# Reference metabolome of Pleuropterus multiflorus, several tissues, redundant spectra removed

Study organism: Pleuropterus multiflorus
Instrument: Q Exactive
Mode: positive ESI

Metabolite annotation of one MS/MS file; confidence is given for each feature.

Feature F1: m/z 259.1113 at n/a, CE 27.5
79.0550:54[C6H7+] 81.0707:32[C6H9+] 85.0114:99[C4H5S+] 86.0066:27[C3H4NS+] 98.0971:33[C6H12N+] 113.0424:100[C6H9S+] 130.0502:48[C5H8NO3+] 156.0845:79[C8H14NS+] 156.1023:42[C8H14NO2+] 259.1117:98[C11H19N2O3S+ (precursor)]
Result: Likely formula C11H18N2O3S ([M+H]+, ion C11H19N2O3S+). Estimated probability 0.77.

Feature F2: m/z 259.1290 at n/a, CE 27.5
74.0244:12 84.0451:100[C4H6NO+] 84.0815:55[C5H10N+] 102.0918:8 113.0602:9 130.0501:26[C5H8NO3+] 130.0865:66[C6H12NO2+] 196.0971:17[C10H14NO3+ (loss of CH5NO2)] 242.1024:8[C11H16NO5+ (loss of NH3)] 259.1292:24[C11H19N2O5+ (precursor)]
Result: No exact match. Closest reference: gamma-Glutamylleucine, CC(C)CC(N=C(O)CCC(N)C(=O)O)C(=O)O ([M+H]+ 261.1445), shifted by -2.0157 (-H2). That gives C11H18N2O5 ([M+H]+). The link is tentative.

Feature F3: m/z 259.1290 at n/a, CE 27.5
84.0451:94[C4H6NO+] 84.0815:100[C5H10N+] 86.0972:9[C5H12N+] 95.0496:10 113.0601:13 130.0500:22[C5H8NO3+] 130.0864:86[C6H12NO2+] 196.0970:12[C10H14NO3+ (loss of CH5NO2)] 242.1028:13[C11H16NO5+ (loss of NH3)] 259.1290:25[C11H19N2O5+ (precursor)]
Result: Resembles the [M+H]+ spectrum of gamma-Glutamylleucine (CC(C)CC(N=C(O)CCC(N)C(=O)O)C(=O)O, m/z 261.1445); the precursor differs by -H2. Likely C11H18N2O5, observed as [M+H]+. The link is tentative.

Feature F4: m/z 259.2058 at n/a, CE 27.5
69.0707:36[C5H9+] 71.0500:33[C4H7O+] 119.0859:69[C9H11+] 123.1172:34[C9H15+] 133.1014:38[C10H13+] 145.1013:38[C11H13+] 159.1171:35[C12H15+] 161.1328:40[C12H17+ (loss of C6H10O)] 175.1484:100[C13H19+ (loss of C5H8O)] 259.2058:96[C18H27O+ (precursor)]
Result: Ion formula C18H27O+; adduct and structure open. Likely class: Prenol lipids. Estimated probability 1.00.

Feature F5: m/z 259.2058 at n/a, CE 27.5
55.0551:31[C4H7+] 69.0708:44[C5H9+] 81.0707:26[C6H9+] 83.0498:26[C5H7O+] 91.0549:29[C7H7+] 95.0860:25[C7H11+] 105.0704:59[C8H9+] 119.0860:48[C9H11+] 133.1014:45[C10H13+] 259.2060:100[C18H27O+ (precursor)]
Result: Ion formula C18H27O+; adduct and structure open. Estimated probability 1.00.

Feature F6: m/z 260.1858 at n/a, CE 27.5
55.0551:12[C4H7+] 57.0708:21[C4H9+] 74.0244:12[C2H4NO2+] 87.0811:100[C5H11O+] 101.0965:7[C6H13O+] 102.0555:19[C4H8NO2+] 130.0865:9[C6H12NO2+] 156.1020:11[C8H14NO2+] 174.1127:22[C8H16NO3+ (loss of C5H10O)] 260.1858:33[C13H26NO4+ (precursor)]
Result: Ion formula C13H26NO4+; adduct and structure open. Estimated probability 0.97.

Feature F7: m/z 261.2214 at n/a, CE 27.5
67.0551:36[C5H7+] 79.0550:45[C6H7+] 81.0706:41[C6H9+] 93.0705:58[C7H9+] 95.0861:27[C7H11+] 107.0860:41[C8H11+] 121.1015:34[C9H13+] 135.1171:27[C10H15+] 243.2113:27[C18H27+ (loss of H2O)] 261.2216:100[C18H29O+ (precursor)]
Result: Ion formula C18H29O+; adduct and structure open. Estimated probability 1.00.

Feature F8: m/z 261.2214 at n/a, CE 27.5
67.0551:30[C5H7+] 79.0550:38[C6H7+] 81.0706:34[C6H9+] 93.0705:53[C7H9+] 95.0861:26[C7H11+] 107.0860:36[C8H11+] 121.1015:30[C9H13+] 135.1170:26[C10H15+] 243.2110:25[C18H27+ (loss of H2O)] 261.2213:100[C18H29O+ (precursor)]
Result: Ion formula C18H29O+; adduct and structure open. Estimated probability 1.00.

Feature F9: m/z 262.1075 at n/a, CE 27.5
108.0812:3[C7H10N+] 136.0754:2[C8H10NO+] 149.0237:5[C8H5O3+] 160.0760:2[C10H10NO+] 176.0344:2[C9H6NO3+ (loss of C5H10O)] 215.0583:3[C12H9NO3+•] 216.0658:6[C12H10NO3+ (loss of C2H6O)] 234.0761:7[C12H12NO4+ (loss of C2H4)] 244.0971:17[C14H14NO3+ (loss of H2O)] 262.1076:100[C14H16NO4+ (precursor)]
Result: Likely formula C14H15NO4 ([M+H]+, ion C14H16NO4+). Estimated probability 0.84.
Ranked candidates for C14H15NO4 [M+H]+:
  5-(hept-6-ynoylamino)-2-hydroxybenzoic acid, C#CCCCCC(=O)Nc1ccc(O)c(C(=O)O)c1 (0.12)
  other (0.88)

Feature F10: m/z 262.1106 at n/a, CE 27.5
81.0706:12[C6H9+] 86.0066:27[C3H4NS+] 113.0425:10[C6H9S+] 132.0116:38[C4H6NO2S+] 156.0843:52[C8H14NS+] 159.0477:25[C7H11O2S+] 198.0949:19[C10H16NOS+ (loss of CH2O2 + H2O)] 202.0897:100[C9H16NO2S+ (loss of C2H4O2)] 216.1055:68[C10H18NO2S+ (loss of CH2O2)] 262.1108:85[C11H20NO4S+ (precursor)]
Result: Likely formula C11H19NO4S ([M+H]+, ion C11H20NO4S+). Likely class: Carboxylic acids and derivatives. Estimated probability 0.90.

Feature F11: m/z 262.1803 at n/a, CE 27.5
70.0659:3 87.0447:28[C4H7O2+] 88.0763:3[C4H10NO+] 118.0655:10[C8H8N+] 132.0810:4[C9H10N+] 132.1021:4[C6H14NO2+] 146.0966:4[C10H12N+] 150.1127:4 176.1436:68[C12H18N+ (loss of C4H6O2)] 262.1803:100[C16H24NO2+ (precursor)]
Result: Ion formula C16H24NO2+; adduct and structure open. Estimated probability 0.99.

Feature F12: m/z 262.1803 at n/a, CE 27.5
70.0659:1 87.0447:25[C4H7O2+] 88.0764:1 118.0655:9[C8H8N+] 132.0811:2 132.1020:2[C6H14NO2+] 146.0961:2[C10H12N+] 150.1126:2 176.1435:59[C12H18N+ (loss of C4H6O2)] 262.1803:100[C16H24NO2+ (precursor)]
Result: Ion formula C16H24NO2+; adduct and structure open. Estimated probability 0.99.

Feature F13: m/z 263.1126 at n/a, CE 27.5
55.0551:8[C4H7+] 59.0500:10[C3H7O+] 83.0498:71[C5H7O+] 85.0291:13[C4H5O2+] 101.0602:100[C5H9O2+] 133.0651:6[C9H9O+] 151.0754:7[C9H11O2+] 193.0861:6 221.0808:7 235.0965:8
Result: Likely formula C11H18O7 ([M+H]+, ion C11H19O7+). Estimated probability 0.71.

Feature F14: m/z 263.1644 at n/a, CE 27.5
55.0551:41[C4H7+] 81.0706:36[C6H9+] 83.0862:100[C6H11+] 93.0705:18[C7H9+] 107.0860:34[C8H11+] 109.0652:81[C7H9O+] 111.0808:18[C7H11O+] 137.0598:23[C8H9O2+] 139.1120:19[C9H15O+] 221.1539:20[C14H21O2+ (loss of C2H2O)]
Result: Ion formula C16H23O3+; adduct and structure open. Estimated probability 1.00.

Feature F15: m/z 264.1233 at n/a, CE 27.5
57.0344:4[C3H5O+] 85.0291:65[C4H5O2+] 113.0236:2 118.0654:8[C8H8N+] 119.0733:9 131.0342:4 134.0966:100[C9H12N+] 264.1231:96[C14H18NO4+ (precursor)]
Result: Tentative composition C14H18NO4+. Estimated probability 0.85.

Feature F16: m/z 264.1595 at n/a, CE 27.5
118.0655:2[C8H8N+] 144.0809:6[C10H10N+] 158.0962:3[C11H12N+] 176.0709:3[C10H10NO2+ (loss of C5H12O)] 176.1436:4[C12H18N+ (loss of C3H4O3)] 202.1591:26[C14H20N+ (loss of CH2O3)] 216.1383:20[C14H18NO+ (loss of CH4O2)] 234.1489:30[C14H20NO2+ (loss of CH2O)] 246.1490:4[C15H20NO2+ (loss of H2O)] 264.1595:100[C15H22NO3+ (precursor)]
Result: Ion formula C15H22NO3+; adduct and structure open. Estimated probability 1.00.

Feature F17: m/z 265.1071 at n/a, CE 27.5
81.0706:13[C6H9+] 151.0391:13[C8H7O3+] 163.0391:14[C9H7O3+] 169.0497:18[C8H9O4+ (loss of C6H8O)] 179.0340:29[C9H7O4+ (loss of C5H10O)] 181.0496:33[C9H9O4+ (loss of C5H8O)] 197.0446:100[C9H9O5+ (loss of C5H8)] 205.0497:11[C11H9O4+ (loss of C3H8O)] 223.0603:18[C11H11O5+ (loss of C3H6)] 265.1071:89[C14H17O5+ (precursor)]
Result: Ion formula C14H17O5+; adduct and structure open. Estimated probability 1.00.

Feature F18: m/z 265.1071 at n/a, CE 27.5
81.0705:12[C6H9+] 151.0390:10[C8H7O3+] 163.0390:12[C9H7O3+] 169.0498:16[C8H9O4+ (loss of C6H8O)] 179.0341:25[C9H7O4+ (loss of C5H10O)] 181.0496:30[C9H9O4+ (loss of C5H8O)] 197.0446:100[C9H9O5+ (loss of C5H8)] 205.0498:9[C11H9O4+ (loss of C3H8O)] 223.0604:16[C11H11O5+ (loss of C3H6)] 265.1071:78[C14H17O5+ (precursor)]
Result: Ion formula C14H17O5+; adduct and structure open. Estimated probability 1.00.

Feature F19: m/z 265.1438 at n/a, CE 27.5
91.0549:43[C7H7+] 93.0706:39[C7H9+] 105.0705:57[C8H9+] 119.0860:75[C9H11+] 135.0809:48[C9H11O+] 147.0807:44[C10H11O+] 175.0757:46[C11H11O2+ (loss of C4H10O2)] 177.0549:60[C10H9O3+ (loss of C5H12O)] 247.1324:43[C15H19O3+ (loss of H2O)] 265.1441:100[C15H21O4+ (precursor)]
Result: The ion is best explained as C15H21O4+.

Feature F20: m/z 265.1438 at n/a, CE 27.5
91.0549:43[C7H7+] 93.0706:39[C7H9+] 105.0705:57[C8H9+] 119.0860:75[C9H11+] 135.0809:48[C9H11O+] 147.0807:44[C10H11O+] 175.0757:46[C11H11O2+ (loss of C4H10O2)] 177.0549:60[C10H9O3+ (loss of C5H12O)] 247.1324:43[C15H19O3+ (loss of H2O)] 265.1441:100[C15H21O4+ (precursor)]
Result: Formula only (level 4): ion C15H21O4+; adduct uncertain.
